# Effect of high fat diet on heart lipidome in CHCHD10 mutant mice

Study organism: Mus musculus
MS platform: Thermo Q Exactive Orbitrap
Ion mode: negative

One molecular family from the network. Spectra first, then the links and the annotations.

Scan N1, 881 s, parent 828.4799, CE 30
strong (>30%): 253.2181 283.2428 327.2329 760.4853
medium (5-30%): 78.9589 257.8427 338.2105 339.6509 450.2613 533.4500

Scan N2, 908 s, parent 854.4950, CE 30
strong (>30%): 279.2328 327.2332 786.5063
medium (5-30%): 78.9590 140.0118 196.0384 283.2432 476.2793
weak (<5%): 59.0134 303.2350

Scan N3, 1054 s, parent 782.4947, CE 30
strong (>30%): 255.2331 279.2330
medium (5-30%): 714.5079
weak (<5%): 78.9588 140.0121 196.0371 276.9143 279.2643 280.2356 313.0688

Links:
N3 to N2: +72.0003, +C6
N1 to N2: +26.0151, +C2H2

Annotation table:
N2: Lipid PE 40:8 (C45H74NO8P, [M-H+HCOONa]-); chains and positions are not fixed. This ion alone may not settle the call.
N3: Lipid PE 34:2 (C39H74NO8P, [M-H+HCOONa]-); chains and positions are not fixed. This ion alone may not settle the call.
N1: Lipid PE 38:7 (C43H72NO8P, [M-H+HCOONa]-); chains and positions are not fixed. This ion alone may not settle the call.
